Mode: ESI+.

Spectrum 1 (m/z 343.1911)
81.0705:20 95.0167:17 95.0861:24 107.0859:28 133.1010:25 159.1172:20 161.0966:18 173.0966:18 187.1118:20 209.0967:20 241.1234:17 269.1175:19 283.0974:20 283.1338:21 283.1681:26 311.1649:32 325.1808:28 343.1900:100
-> Composition C21H27O4+; not identified further. (p = 0.97). Elutes at 5.5 min.
Peak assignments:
m/z 343.1900 precursor
m/z 325.1808 C21H25O3+ (loss of H2O)
m/z 311.1649 C20H23O3+ (loss of CH4O)
m/z 283.1338 C18H19O3+ (loss of C3H8O)
m/z 269.1175 C17H17O3+ (loss of C4H10O)
m/z 241.1234 C16H17O2+
m/z 209.0967 C15H13O+
m/z 187.1118 C13H15O+
m/z 173.0966 C12H13O+
m/z 161.0966 C11H13O+
m/z 159.1172 C12H15+
m/z 133.1010 C10H13+
m/z 107.0859 C8H11+
m/z 95.0861 C7H11+
m/z 81.0705 C6H9+

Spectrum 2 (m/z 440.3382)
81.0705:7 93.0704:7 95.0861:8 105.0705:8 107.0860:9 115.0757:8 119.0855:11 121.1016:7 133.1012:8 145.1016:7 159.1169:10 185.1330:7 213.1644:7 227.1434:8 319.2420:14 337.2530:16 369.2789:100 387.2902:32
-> [M+NH4]+ of C25H42O5: Cholic Acid, Methyl Ester, COC(=O)CCC(C)C1CCC2C3C(O)CC4CC(O)CCC4(C)C3CC(O)C12C, or an isomer much like it. Likely class: Steroids and steroid derivatives. (p = 0.91). Elutes at 5.5 min.
Chance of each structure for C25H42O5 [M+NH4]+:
0.27 Cholic Acid, Methyl Ester, COC(=O)CCC(C)C1CCC2C3C(O)CC4CC(O)CCC4(C)C3CC(O)C12C
0.06 CC(CC(C)C1CCC2C3C(O)CC4CC(O)CCC4(C)C3CC(O)C12C)C(=O)O
0.03 COC(=O)CCC(C)C1CC(O)C2C3C(O)CC4CC(O)CCC4(C)C3CCC12C
0.64 something else
Peak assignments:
m/z 387.2902 C25H39O3+ (loss of 2 H2O + NH3)
m/z 369.2789 C25H37O2+ (loss of H9NO3)
m/z 337.2530 C24H33O+
m/z 227.1434 C16H19O+
m/z 213.1644 C16H21+
m/z 185.1330 C14H17+
m/z 159.1169 C12H15+
m/z 145.1016 C11H13+
m/z 133.1012 C10H13+
m/z 121.1016 C9H13+
m/z 119.0855 C9H11+
m/z 115.0757 C6H11O2+
m/z 107.0860 C8H11+
m/z 105.0705 C8H9+
m/z 95.0861 C7H11+
m/z 93.0704 C7H9+
m/z 81.0705 C6H9+

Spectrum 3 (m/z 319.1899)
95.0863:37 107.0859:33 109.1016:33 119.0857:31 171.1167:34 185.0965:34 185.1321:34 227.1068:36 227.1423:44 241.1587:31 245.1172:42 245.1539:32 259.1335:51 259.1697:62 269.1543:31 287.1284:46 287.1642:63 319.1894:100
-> Composition C19H27O4+; not identified further. (p = 1.00). Elutes at 5.5 min.
Peak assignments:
m/z 319.1894 precursor
m/z 287.1642 C18H23O3+ (loss of CH4O)
m/z 269.1543 C18H21O2+ (loss of CH6O2)
m/z 259.1697 C17H23O2+ (loss of C2H4O2)
m/z 259.1335 C16H19O3+ (loss of C3H8O)
m/z 245.1539 C16H21O2+ (loss of C3H6O2)
m/z 245.1172 C15H17O3+ (loss of C4H10O)
m/z 241.1587 C17H21O+ (loss of C2H6O3)
m/z 185.1321 C14H17+
m/z 185.0965 C13H13O+
m/z 171.1167 C13H15+
m/z 119.0857 C9H11+
m/z 109.1016 C8H13+
m/z 107.0859 C8H11+
m/z 95.0863 C7H11+

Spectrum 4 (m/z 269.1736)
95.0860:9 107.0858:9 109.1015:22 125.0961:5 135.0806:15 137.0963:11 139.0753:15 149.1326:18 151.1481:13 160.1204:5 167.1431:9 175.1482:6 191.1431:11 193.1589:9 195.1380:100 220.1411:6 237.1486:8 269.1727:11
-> Likely formula C15H24O4 ([M+H]+, ion C15H25O4+). (p = 0.91). Elutes at 5.5 min.
Peak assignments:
m/z 269.1727 precursor
m/z 237.1486 C14H21O3+ (loss of CH4O)
m/z 195.1380 C12H19O2+ (loss of C3H6O2)
m/z 193.1589 C13H21O+ (loss of C2H4O3)
m/z 191.1431 C13H19O+ (loss of C2H6O3)
m/z 175.1482 C13H19+ (loss of C2H6O4)
m/z 167.1431 C11H19O+
m/z 151.1481 C11H19+
m/z 149.1326 C11H17+
m/z 139.0753 C8H11O2+
m/z 137.0963 C9H13O+
m/z 135.0806 C9H11O+
m/z 125.0961 C8H13O+
m/z 109.1015 C8H13+
m/z 107.0858 C8H11+
m/z 95.0860 C7H11+

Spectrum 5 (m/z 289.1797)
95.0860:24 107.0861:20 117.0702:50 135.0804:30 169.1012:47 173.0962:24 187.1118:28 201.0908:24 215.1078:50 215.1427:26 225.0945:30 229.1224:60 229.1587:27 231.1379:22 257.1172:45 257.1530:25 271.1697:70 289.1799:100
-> Composition C18H25O3+; not identified further. (p = 0.98). Elutes at 5.6 min.
Peak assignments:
m/z 289.1799 precursor
m/z 271.1697 C18H23O2+ (loss of H2O)
m/z 257.1530 C17H21O2+ (loss of CH4O)
m/z 231.1379 C15H19O2+ (loss of C3H6O)
m/z 229.1587 C16H21O+ (loss of C2H4O2)
m/z 229.1224 C15H17O2+ (loss of C3H8O)
m/z 215.1427 C15H19O+ (loss of C3H6O2)
m/z 215.1078 C14H15O2+ (loss of C4H10O)
m/z 201.0908 C13H13O2+ (loss of C5H12O)
m/z 187.1118 C13H15O+
m/z 173.0962 C12H13O+
m/z 169.1012 C13H13+
m/z 135.0804 C9H11O+
m/z 117.0702 C9H9+
m/z 107.0861 C8H11+
m/z 95.0860 C7H11+

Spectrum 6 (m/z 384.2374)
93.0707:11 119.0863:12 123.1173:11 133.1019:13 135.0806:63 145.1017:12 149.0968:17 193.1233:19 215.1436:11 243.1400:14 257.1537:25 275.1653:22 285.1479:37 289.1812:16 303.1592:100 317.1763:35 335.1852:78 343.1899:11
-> Likely formula C20H30O6 ([M+NH4]+, ion C20H34NO6+). (p = 0.96). Elutes at 5.7 min.
Peak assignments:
m/z 335.1852 C19H27O5+ (loss of CH7NO)
m/z 317.1763 C19H25O4+ (loss of CH9NO2)
m/z 303.1592 C18H23O4+ (loss of C2H11NO2)
m/z 289.1812 C18H25O3+ (loss of C2H9NO3)
m/z 285.1479 C18H21O3+ (loss of C2H13NO3)
m/z 275.1653 C17H23O3+
m/z 257.1537 C17H21O2+
m/z 193.1233 C12H17O2+
m/z 149.0968 C10H13O+
m/z 145.1017 C11H13+
m/z 135.0806 C9H11O+
m/z 133.1019 C10H13+
m/z 123.1173 C9H15+
m/z 119.0863 C9H11+
m/z 93.0707 C7H9+

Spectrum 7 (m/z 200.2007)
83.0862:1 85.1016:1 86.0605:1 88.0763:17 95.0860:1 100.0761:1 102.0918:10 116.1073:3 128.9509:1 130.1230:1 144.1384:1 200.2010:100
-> Likely formula C12H25NO ([M+H]+, ion C12H26NO+). (p = 0.99). Elutes at 5.8 min.
Chance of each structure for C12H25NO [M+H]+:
0.44 Dodecanamide, CCCCCCCCCCCC(N)=O
0.05 N,N-Dimethyldecanamide, CCCCCCCCCC(=O)N(C)C
0.51 something else
Peak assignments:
m/z 200.2010 precursor
m/z 130.1230 C7H16NO+ (loss of C5H10)
m/z 116.1073 C6H14NO+ (loss of C6H12)
m/z 102.0918 C5H12NO+ (loss of C7H14)
m/z 100.0761 C5H10NO+
m/z 88.0763 C4H10NO+
m/z 86.0605 C4H8NO+
m/z 85.1016 C6H13+
m/z 83.0862 C6H11+

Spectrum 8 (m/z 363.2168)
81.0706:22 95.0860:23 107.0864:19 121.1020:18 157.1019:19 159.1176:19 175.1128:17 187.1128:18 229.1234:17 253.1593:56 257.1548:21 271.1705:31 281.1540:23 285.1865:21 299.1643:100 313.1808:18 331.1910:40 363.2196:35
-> Likely formula C21H30O5 ([M+H]+, ion C21H31O5+). (p = 0.83). Elutes at 5.8 min.
Peak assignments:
m/z 363.2196 precursor
m/z 331.1910 C20H27O4+ (loss of CH4O)
m/z 313.1808 C20H25O3+ (loss of CH6O2)
m/z 299.1643 C19H23O3+ (loss of C2H8O2)
m/z 285.1865 C19H25O2+ (loss of C2H6O3)
m/z 281.1540 C19H21O2+ (loss of C2H10O3)
m/z 271.1705 C18H23O2+ (loss of C3H8O3)
m/z 257.1548 C17H21O2+
m/z 253.1593 C18H21O+
m/z 229.1234 C15H17O2+
m/z 187.1128 C13H15O+
m/z 175.1128 C12H15O+
m/z 159.1176 C12H15+
m/z 157.1019 C12H13+
m/z 121.1020 C9H13+
m/z 107.0864 C8H11+
m/z 95.0860 C7H11+
m/z 81.0706 C6H9+

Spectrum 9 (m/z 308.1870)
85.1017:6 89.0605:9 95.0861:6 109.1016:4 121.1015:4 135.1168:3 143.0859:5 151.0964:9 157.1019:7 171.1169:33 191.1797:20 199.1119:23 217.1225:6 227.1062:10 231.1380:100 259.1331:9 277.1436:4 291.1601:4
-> Likely formula C17H22O4 ([M+NH4]+, ion C17H26NO4+). (p = 0.94). Elutes at 5.8 min.
Peak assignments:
m/z 291.1601 C17H23O4+ (loss of NH3)
m/z 259.1331 C16H19O3+ (loss of CH7NO)
m/z 231.1380 C15H19O2+ (loss of C2H7NO2)
m/z 227.1062 C15H15O2+ (loss of C2H11NO2)
m/z 217.1225 C14H17O2+ (loss of C3H9NO2)
m/z 199.1119 C14H15O+
m/z 191.1797 C14H23+
m/z 171.1169 C13H15+
m/z 157.1019 C12H13+
m/z 151.0964 C6H15O4+
m/z 143.0859 C11H11+
m/z 121.1015 C9H13+
m/z 109.1016 C8H13+
m/z 95.0861 C7H11+
m/z 85.1017 C6H13+

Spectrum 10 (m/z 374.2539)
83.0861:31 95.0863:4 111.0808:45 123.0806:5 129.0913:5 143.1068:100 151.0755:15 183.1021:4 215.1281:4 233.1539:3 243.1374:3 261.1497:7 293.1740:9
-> Likely formula C19H32O6 ([M+NH4]+, ion C19H36NO6+). (p = 0.95). Elutes at 5.9 min.
Peak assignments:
m/z 293.1740 C17H25O4+ (loss of C2H11NO2)
m/z 261.1497 C16H21O3+
m/z 151.0755 C9H11O2+
m/z 143.1068 C8H15O2+
m/z 129.0913 C7H13O2+
m/z 123.0806 C8H11O+
m/z 111.0808 C7H11O+
m/z 83.0861 C6H11+

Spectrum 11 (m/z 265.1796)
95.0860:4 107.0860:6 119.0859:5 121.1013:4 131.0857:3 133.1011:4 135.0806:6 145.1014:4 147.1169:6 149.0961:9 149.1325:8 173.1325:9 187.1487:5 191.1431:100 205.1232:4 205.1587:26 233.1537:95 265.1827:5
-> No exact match. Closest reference: 3a-hydroxy-3,5a,9-trimethyl-2H,3H,3aH,4H,5H,5aH,6H,7H,8H,9bH-naphtho[1,2-b]furan-2-one, CC1=C2C3OC(=O)C(C)C3(O)CCC2(C)CCC1 ([M+H]+ 251.1642), shifted by +14.0157 (+CH2). 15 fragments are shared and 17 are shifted. Formula C16H24O3, [M+H]+. Treat the relationship as a lead only. Elutes at 5.9 min.
Peak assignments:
m/z 265.1827 precursor
m/z 233.1537 C15H21O2+ (loss of CH4O)
m/z 205.1587 C14H21O+ (loss of C2H4O2)
m/z 191.1431 C13H19O+ (loss of C3H6O2)
m/z 187.1487 C14H19+ (loss of C2H6O3)
m/z 173.1325 C13H17+ (loss of C3H8O3)
m/z 149.1325 C11H17+
m/z 149.0961 C10H13O+
m/z 147.1169 C11H15+
m/z 145.1014 C11H13+
m/z 135.0806 C9H11O+
m/z 133.1011 C10H13+
m/z 131.0857 C10H11+
m/z 121.1013 C9H13+
m/z 119.0859 C9H11+
m/z 107.0860 C8H11+
m/z 95.0860 C7H11+

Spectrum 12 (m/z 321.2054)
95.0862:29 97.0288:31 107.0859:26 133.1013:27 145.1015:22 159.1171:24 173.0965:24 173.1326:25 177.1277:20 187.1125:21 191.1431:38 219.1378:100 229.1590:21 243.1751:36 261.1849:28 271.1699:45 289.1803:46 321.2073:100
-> Composition C19H29O4+; not identified further. (p = 1.00). Elutes at 5.9 min.
Peak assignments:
m/z 321.2073 precursor
m/z 289.1803 C18H25O3+ (loss of CH4O)
m/z 271.1699 C18H23O2+ (loss of CH6O2)
m/z 261.1849 C17H25O2+ (loss of C2H4O2)
m/z 243.1751 C17H23O+ (loss of C2H6O3)
m/z 229.1590 C16H21O+ (loss of C3H8O3)
m/z 219.1378 C14H19O2+
m/z 191.1431 C13H19O+
m/z 187.1125 C13H15O+
m/z 177.1277 C12H17O+
m/z 173.1326 C13H17+
m/z 173.0965 C12H13O+
m/z 159.1171 C12H15+
m/z 145.1015 C11H13+
m/z 133.1013 C10H13+
m/z 107.0859 C8H11+
m/z 97.0288 C5H5O2+
m/z 95.0862 C7H11+

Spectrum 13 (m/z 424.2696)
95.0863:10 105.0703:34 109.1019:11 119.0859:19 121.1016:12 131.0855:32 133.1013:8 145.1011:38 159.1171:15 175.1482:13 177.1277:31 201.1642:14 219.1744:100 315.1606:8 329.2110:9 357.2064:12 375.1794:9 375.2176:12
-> Level 4: C23H38NO6+. Elutes at 5.9 min.
Peak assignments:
m/z 375.2176 C22H31O5+ (loss of CH7NO)
m/z 357.2064 C22H29O4+ (loss of CH9NO2)
m/z 329.2110 C21H29O3+ (loss of C2H9NO3)
m/z 219.1744 C15H23O+
m/z 201.1642 C15H21+
m/z 177.1277 C12H17O+
m/z 175.1482 C13H19+
m/z 159.1171 C12H15+
m/z 145.1011 C11H13+
m/z 133.1013 C10H13+
m/z 131.0855 C10H11+
m/z 121.1016 C9H13+
m/z 119.0859 C9H11+
m/z 109.1019 C8H13+
m/z 105.0703 C8H9+
m/z 95.0863 C7H11+

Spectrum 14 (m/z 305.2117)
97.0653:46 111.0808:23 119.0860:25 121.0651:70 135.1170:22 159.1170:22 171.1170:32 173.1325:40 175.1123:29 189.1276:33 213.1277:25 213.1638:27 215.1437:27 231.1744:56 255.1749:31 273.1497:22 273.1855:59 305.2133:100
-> Likely formula C19H28O3 ([M+H]+, ion C19H29O3+). (p = 0.88). Elutes at 6.0 min.
Peak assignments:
m/z 305.2133 precursor
m/z 273.1855 C18H25O2+ (loss of CH4O)
m/z 255.1749 C18H23O+ (loss of CH6O2)
m/z 231.1744 C16H23O+ (loss of C3H6O2)
m/z 215.1437 C15H19O+ (loss of C4H10O2)
m/z 213.1638 C16H21+ (loss of C3H8O3)
m/z 189.1276 C13H17O+
m/z 175.1123 C12H15O+
m/z 173.1325 C13H17+
m/z 171.1170 C13H15+
m/z 159.1170 C12H15+
m/z 135.1170 C10H15+
m/z 121.0651 C8H9O+
m/z 119.0860 C9H11+
m/z 111.0808 C7H11O+
m/z 97.0653 C6H9O+

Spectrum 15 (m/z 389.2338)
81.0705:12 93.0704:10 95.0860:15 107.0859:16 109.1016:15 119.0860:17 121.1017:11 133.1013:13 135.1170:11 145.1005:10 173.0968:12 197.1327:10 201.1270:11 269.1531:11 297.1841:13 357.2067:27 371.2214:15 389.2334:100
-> Composition C23H33O5+; not identified further. (p = 1.00). Elutes at 6.0 min.
Peak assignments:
m/z 389.2334 precursor
m/z 371.2214 C23H31O4+ (loss of H2O)
m/z 357.2067 C22H29O4+ (loss of CH4O)
m/z 297.1841 C20H25O2+ (loss of C3H8O3)
m/z 269.1531 C18H21O2+
m/z 201.1270 C14H17O+
m/z 197.1327 C15H17+
m/z 173.0968 C12H13O+
m/z 135.1170 C10H15+
m/z 133.1013 C10H13+
m/z 121.1017 C9H13+
m/z 119.0860 C9H11+
m/z 109.1016 C8H13+
m/z 107.0859 C8H11+
m/z 95.0860 C7H11+
m/z 93.0704 C7H9+
m/z 81.0705 C6H9+

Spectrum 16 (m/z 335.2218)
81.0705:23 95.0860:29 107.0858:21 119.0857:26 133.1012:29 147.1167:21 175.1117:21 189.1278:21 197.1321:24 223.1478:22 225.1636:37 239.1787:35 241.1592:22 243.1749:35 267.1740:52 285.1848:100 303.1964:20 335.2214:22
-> Composition C20H31O4+; not identified further. (p = 1.00). Elutes at 6.1 min.
Peak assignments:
m/z 335.2214 precursor
m/z 303.1964 C19H27O3+ (loss of CH4O)
m/z 285.1848 C19H25O2+ (loss of CH6O2)
m/z 267.1740 C19H23O+ (loss of CH8O3)
m/z 243.1749 C17H23O+ (loss of C3H8O3)
m/z 241.1592 C17H21O+ (loss of C3H10O3)
m/z 239.1787 C18H23+ (loss of C2H8O4)
m/z 225.1636 C17H21+
m/z 223.1478 C17H19+
m/z 189.1278 C13H17O+
m/z 175.1117 C12H15O+
m/z 147.1167 C11H15+
m/z 133.1012 C10H13+
m/z 119.0857 C9H11+
m/z 107.0858 C8H11+
m/z 95.0860 C7H11+
m/z 81.0705 C6H9+

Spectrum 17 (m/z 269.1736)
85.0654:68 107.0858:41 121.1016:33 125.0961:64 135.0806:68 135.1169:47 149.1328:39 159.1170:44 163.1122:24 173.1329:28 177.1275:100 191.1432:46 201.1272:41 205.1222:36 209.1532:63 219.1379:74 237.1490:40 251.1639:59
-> Composition C15H25O4+; not identified further. (p = 1.00). Elutes at 6.1 min.
Peak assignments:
m/z 251.1639 C15H23O3+ (loss of H2O)
m/z 237.1490 C14H21O3+ (loss of CH4O)
m/z 219.1379 C14H19O2+ (loss of CH6O2)
m/z 209.1532 C13H21O2+ (loss of C2H4O2)
m/z 205.1222 C13H17O2+ (loss of C2H8O2)
m/z 201.1272 C14H17O+ (loss of CH8O3)
m/z 191.1432 C13H19O+ (loss of C2H6O3)
m/z 177.1275 C12H17O+ (loss of C3H8O3)
m/z 173.1329 C13H17+ (loss of C2H8O4)
m/z 163.1122 C11H15O+
m/z 159.1170 C12H15+
m/z 149.1328 C11H17+
m/z 135.1169 C10H15+
m/z 135.0806 C9H11O+
m/z 125.0961 C8H13O+
m/z 121.1016 C9H13+
m/z 107.0858 C8H11+
m/z 85.0654 C5H9O+

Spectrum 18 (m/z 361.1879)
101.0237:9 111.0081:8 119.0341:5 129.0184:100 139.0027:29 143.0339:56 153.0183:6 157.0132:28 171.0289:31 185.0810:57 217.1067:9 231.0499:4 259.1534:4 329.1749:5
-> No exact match. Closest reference: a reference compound, COc1ccc(N2CCN(c3c(C)c(C)c4c(c3C)CC(C)(C)O4)CC2)cc1 ([M+Na]+ 403.2356), shifted by -42.0470 (-C3H6). 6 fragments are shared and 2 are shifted. Formula C21H26N2O2, [M+Na]+. Treat the relationship as a lead only. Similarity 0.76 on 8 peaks. Elutes at 6.1 min.
Peak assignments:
m/z 185.0810 C10H12NNaO+•
m/z 171.0289 C8H6NNaO2+•
m/z 157.0132 C7H4NNaO2+•
m/z 143.0339 C7H6NNaO+•
m/z 129.0184 C6H4NNaO+•

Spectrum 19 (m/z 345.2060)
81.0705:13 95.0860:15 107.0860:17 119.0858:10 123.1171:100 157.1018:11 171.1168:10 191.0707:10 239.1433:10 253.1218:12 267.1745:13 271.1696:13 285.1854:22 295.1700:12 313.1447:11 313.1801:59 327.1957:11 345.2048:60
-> Composition C21H29O4+; not identified further. (p = 1.00). Elutes at 6.2 min.
Peak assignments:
m/z 345.2048 precursor
m/z 327.1957 C21H27O3+ (loss of H2O)
m/z 313.1801 C20H25O3+ (loss of CH4O)
m/z 295.1700 C20H23O2+ (loss of CH6O2)
m/z 285.1854 C19H25O2+ (loss of C2H4O2)
m/z 271.1696 C18H23O2+ (loss of C3H6O2)
m/z 267.1745 C19H23O+ (loss of C2H6O3)
m/z 239.1433 C17H19O+
m/z 191.0707 C11H11O3+
m/z 171.1168 C13H15+
m/z 157.1018 C12H13+
m/z 123.1171 C9H15+
m/z 119.0858 C9H11+
m/z 107.0860 C8H11+
m/z 95.0860 C7H11+
m/z 81.0705 C6H9+

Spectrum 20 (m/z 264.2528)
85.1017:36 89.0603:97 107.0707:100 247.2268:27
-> Likely formula C14H30O3 ([M+NH4]+, ion C14H34NO3+). Likely class: Organooxygen compounds. (p = 0.98). Elutes at 6.2 min.
Chance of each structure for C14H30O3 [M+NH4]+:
0.30 2-(2-decoxyethoxy)ethanol, CCCCCCCCCCOCCOCCO
0.07 2-[2-(8-methylnonoxy)ethoxy]ethanol, CC(C)CCCCCCCOCCOCCO
0.63 something else
Peak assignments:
m/z 247.2268 C14H31O3+ (loss of NH3)
m/z 107.0707 C4H11O3+
m/z 85.1017 C6H13+

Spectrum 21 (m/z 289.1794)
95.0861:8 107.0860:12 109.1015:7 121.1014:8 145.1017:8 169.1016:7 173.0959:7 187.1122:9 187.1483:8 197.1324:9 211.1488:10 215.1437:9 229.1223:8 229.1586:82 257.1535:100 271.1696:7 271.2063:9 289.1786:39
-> Composition C18H25O3+; not identified further. (p = 1.00). Elutes at 6.2 min.
Peak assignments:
m/z 289.1786 precursor
m/z 271.1696 C18H23O2+ (loss of H2O)
m/z 257.1535 C17H21O2+ (loss of CH4O)
m/z 229.1586 C16H21O+ (loss of C2H4O2)
m/z 229.1223 C15H17O2+ (loss of C3H8O)
m/z 215.1437 C15H19O+ (loss of C3H6O2)
m/z 211.1488 C16H19+ (loss of C2H6O3)
m/z 197.1324 C15H17+ (loss of C3H8O3)
m/z 187.1483 C14H19+
m/z 187.1122 C13H15O+
m/z 173.0959 C12H13O+
m/z 169.1016 C13H13+
m/z 145.1017 C11H13+
m/z 121.1014 C9H13+
m/z 109.1015 C8H13+
m/z 107.0860 C8H11+
m/z 95.0861 C7H11+

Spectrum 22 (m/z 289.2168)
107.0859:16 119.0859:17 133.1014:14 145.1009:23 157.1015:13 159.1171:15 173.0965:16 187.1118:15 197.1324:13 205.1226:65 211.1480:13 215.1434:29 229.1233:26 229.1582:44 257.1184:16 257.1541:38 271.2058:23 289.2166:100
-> Composition C19H29O2+; not identified further. (p = 1.00). Elutes at 6.2 min.
Peak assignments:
m/z 289.2166 precursor
m/z 271.2058 C19H27O+ (loss of H2O)
m/z 229.1582 C16H21O+ (loss of C3H8O)
m/z 215.1434 C15H19O+ (loss of C4H10O)
m/z 211.1480 C16H19+ (loss of C3H10O2)
m/z 205.1226 C13H17O2+ (loss of C6H12)
m/z 187.1118 C13H15O+
m/z 173.0965 C12H13O+
m/z 159.1171 C12H15+
m/z 157.1015 C12H13+
m/z 145.1009 C11H13+
m/z 133.1014 C10H13+
m/z 119.0859 C9H11+
m/z 107.0859 C8H11+

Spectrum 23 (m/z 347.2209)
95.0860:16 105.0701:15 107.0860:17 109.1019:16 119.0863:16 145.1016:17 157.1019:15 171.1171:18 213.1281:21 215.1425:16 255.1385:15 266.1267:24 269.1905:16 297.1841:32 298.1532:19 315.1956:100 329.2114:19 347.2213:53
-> Composition C21H31O4+; not identified further. (p = 0.99). Elutes at 6.2 min.
Peak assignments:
m/z 347.2213 precursor
m/z 329.2114 C21H29O3+ (loss of H2O)
m/z 315.1956 C20H27O3+ (loss of CH4O)
m/z 297.1841 C20H25O2+ (loss of CH6O2)
m/z 269.1905 C19H25O+ (loss of C2H6O3)
m/z 215.1425 C15H19O+
m/z 213.1281 C15H17O+
m/z 171.1171 C13H15+
m/z 157.1019 C12H13+
m/z 145.1016 C11H13+
m/z 119.0863 C9H11+
m/z 109.1019 C8H13+
m/z 107.0860 C8H11+
m/z 105.0701 C8H9+
m/z 95.0860 C7H11+

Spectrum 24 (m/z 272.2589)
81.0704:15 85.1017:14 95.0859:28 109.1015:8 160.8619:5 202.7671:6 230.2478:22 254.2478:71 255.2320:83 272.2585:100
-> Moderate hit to Myristoyl Ethanolamide, C(CCCCCCCCC)CCCC(=O)NCCO; C16H33NO2 as [M+H]+. The formula is firmer than the structure. In shorthand, NAE 14:0. The spectrum does not place double bonds or branches. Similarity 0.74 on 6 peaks. Elutes at 6.3 min.
Peak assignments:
m/z 272.2585 precursor
m/z 255.2320 C16H31O2+ (loss of NH3)
m/z 254.2478 C16H32NO+ (loss of H2O)
m/z 109.1015 C8H13+
m/z 95.0859 C7H11+
m/z 85.1017 C6H13+
m/z 81.0704 C6H9+

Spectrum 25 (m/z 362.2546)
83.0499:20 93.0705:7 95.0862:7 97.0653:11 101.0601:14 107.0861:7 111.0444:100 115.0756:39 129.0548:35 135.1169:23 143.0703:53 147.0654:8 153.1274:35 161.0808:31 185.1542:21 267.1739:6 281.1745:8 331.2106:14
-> Likely formula C18H32O6 ([M+NH4]+, ion C18H36NO6+). Likely class: Fatty Acyls. (p = 1.00). Elutes at 6.5 min.
Peak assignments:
m/z 331.2106 C17H31O6+ (loss of CH5N)
m/z 281.1745 C16H25O4+ (loss of C2H11NO2)
m/z 185.1542 C11H21O2+
m/z 161.0808 C7H13O4+
m/z 153.1274 C10H17O+
m/z 147.0654 C6H11O4+
m/z 143.0703 C7H11O3+
m/z 135.1169 C10H15+
m/z 129.0548 C6H9O3+
m/z 115.0756 C6H11O2+
m/z 111.0444 C6H7O2+
m/z 107.0861 C8H11+
m/z 101.0601 C5H9O2+
m/z 97.0653 C6H9O+
m/z 95.0862 C7H11+
m/z 93.0705 C7H9+
m/z 83.0499 C5H7O+

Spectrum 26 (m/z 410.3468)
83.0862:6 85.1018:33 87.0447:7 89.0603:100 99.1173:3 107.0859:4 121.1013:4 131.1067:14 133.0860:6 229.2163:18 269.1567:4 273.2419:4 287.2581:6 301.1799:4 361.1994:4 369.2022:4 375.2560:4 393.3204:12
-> Likely formula C21H44O6 ([M+NH4]+, ion C21H48NO6+). Likely class: Organooxygen compounds. (p = 0.95). Elutes at 6.5 min.
Peak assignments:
m/z 393.3204 C21H45O6+ (loss of NH3)
m/z 131.1067 C7H15O2+
m/z 107.0859 C8H11+
m/z 87.0447 C4H7O2+
m/z 85.1018 C6H13+
m/z 83.0862 C6H11+

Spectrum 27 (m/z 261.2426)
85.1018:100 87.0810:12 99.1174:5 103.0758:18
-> Likely formula C15H32O3 ([M+H]+, ion C15H33O3+). (p = 0.89). Elutes at 6.7 min.
Chance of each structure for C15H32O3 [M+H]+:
0.12 CCCCCCCCCCOCCOCC(C)O (in silico)
0.88 something else
Peak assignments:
m/z 103.0758 C5H11O2+
m/z 99.1174 C7H15+
m/z 87.0810 C5H11O+
m/z 85.1018 C6H13+

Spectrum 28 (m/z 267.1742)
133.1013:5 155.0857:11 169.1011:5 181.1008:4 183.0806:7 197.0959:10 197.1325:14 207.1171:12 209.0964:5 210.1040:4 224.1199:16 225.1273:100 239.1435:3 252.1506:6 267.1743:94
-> Composition C19H23O+; not identified further. (p = 1.00). Elutes at 7.0 min.
Peak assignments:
m/z 267.1743 precursor
m/z 225.1273 C16H17O+ (loss of C3H6)
m/z 224.1199 C16H16O+•
m/z 209.0964 C15H13O+ (loss of C4H10)
m/z 207.1171 C16H15+ (loss of C3H8O)
m/z 197.1325 C15H17+ (loss of C4H6O)
m/z 197.0959 C14H13O+ (loss of C5H10)
m/z 183.0806 C13H11O+ (loss of C6H12)
m/z 181.1008 C14H13+ (loss of C5H10O)
m/z 169.1011 C13H13+ (loss of C6H10O)
m/z 155.0857 C12H11+
m/z 133.1013 C10H13+

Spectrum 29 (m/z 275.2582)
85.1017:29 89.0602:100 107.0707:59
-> Composition C16H35O3+; not identified further. (p = 1.00). Elutes at 7.4 min.
Peak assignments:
m/z 107.0707 C4H11O3+
m/z 85.1017 C6H13+

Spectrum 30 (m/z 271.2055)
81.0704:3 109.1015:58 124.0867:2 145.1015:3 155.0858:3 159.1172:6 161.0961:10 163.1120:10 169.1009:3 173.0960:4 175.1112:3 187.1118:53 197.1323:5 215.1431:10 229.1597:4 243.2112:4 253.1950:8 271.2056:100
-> Composition C19H27O+; not identified further. (p = 1.00). Elutes at 7.7 min.
Peak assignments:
m/z 271.2056 precursor
m/z 253.1950 C19H25+ (loss of H2O)
m/z 243.2112 C18H27+ (loss of CO)
m/z 229.1597 C16H21O+ (loss of C3H6)
m/z 215.1431 C15H19O+ (loss of C4H8)
m/z 197.1323 C15H17+ (loss of C4H10O)
m/z 187.1118 C13H15O+ (loss of C6H12)
m/z 173.0960 C12H13O+ (loss of C7H14)
m/z 169.1009 C13H13+
m/z 163.1120 C11H15O+
m/z 161.0961 C11H13O+
m/z 159.1172 C12H15+
m/z 155.0858 C12H11+
m/z 145.1015 C11H13+
m/z 109.1015 C8H13+
m/z 81.0704 C6H9+

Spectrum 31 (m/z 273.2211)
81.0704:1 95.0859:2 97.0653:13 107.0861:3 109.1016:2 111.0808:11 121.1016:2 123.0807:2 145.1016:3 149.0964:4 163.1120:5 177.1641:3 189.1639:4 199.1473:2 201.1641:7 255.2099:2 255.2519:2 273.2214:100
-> Likely formula C19H28O ([M+H]+, ion C19H29O+). (p = 0.87). Elutes at 8.7 min.
Peak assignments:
m/z 273.2214 precursor
m/z 201.1641 C15H21+ (loss of C4H8O)
m/z 189.1639 C14H21+ (loss of C5H8O)
m/z 177.1641 C13H21+ (loss of C6H8O)
m/z 163.1120 C11H15O+
m/z 149.0964 C10H13O+
m/z 145.1016 C11H13+
m/z 123.0807 C8H11O+
m/z 121.1016 C9H13+
m/z 111.0808 C7H11O+
m/z 109.1016 C8H13+
m/z 107.0861 C8H11+
m/z 97.0653 C6H9O+
m/z 95.0859 C7H11+
m/z 81.0704 C6H9+

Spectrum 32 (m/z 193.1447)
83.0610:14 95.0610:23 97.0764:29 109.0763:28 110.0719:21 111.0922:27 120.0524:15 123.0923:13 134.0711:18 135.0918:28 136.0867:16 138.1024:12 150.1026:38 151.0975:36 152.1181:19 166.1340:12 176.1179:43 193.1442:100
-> Composition C10H17N4+; not identified further. (p = 0.99). Elutes at 11.7 min.
Peak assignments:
m/z 193.1442 precursor
m/z 176.1179 C10H14N3+ (loss of NH3)
m/z 166.1340 C9H16N3+ (loss of HCN)
m/z 152.1181 C8H14N3+ (loss of C2H3N)
m/z 151.0975 C7H11N4+ (loss of C3H6)
m/z 150.1026 C8H12N3+ (loss of C2H5N)
m/z 138.1024 C7H12N3+ (loss of C3H5N)
m/z 136.0867 C7H10N3+ (loss of C3H7N)
m/z 135.0918 C8H11N2+ (loss of C2H6N2)
m/z 134.0711 C7H8N3+ (loss of C3H9N)
m/z 123.0923 C7H11N2+ (loss of C3H6N2)
m/z 111.0922 C6H11N2+ (loss of C4H6N2)
m/z 110.0719 C5H8N3+ (loss of C5H9N)
m/z 109.0763 C6H9N2+ (loss of C4H8N2)
m/z 97.0764 C5H9N2+ (loss of C5H8N2)
m/z 95.0610 C5H7N2+ (loss of C5H10N2)
m/z 83.0610 C4H7N2+

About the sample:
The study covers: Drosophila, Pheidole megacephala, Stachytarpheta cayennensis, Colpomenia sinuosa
Instrument: Q Exactive
Preparation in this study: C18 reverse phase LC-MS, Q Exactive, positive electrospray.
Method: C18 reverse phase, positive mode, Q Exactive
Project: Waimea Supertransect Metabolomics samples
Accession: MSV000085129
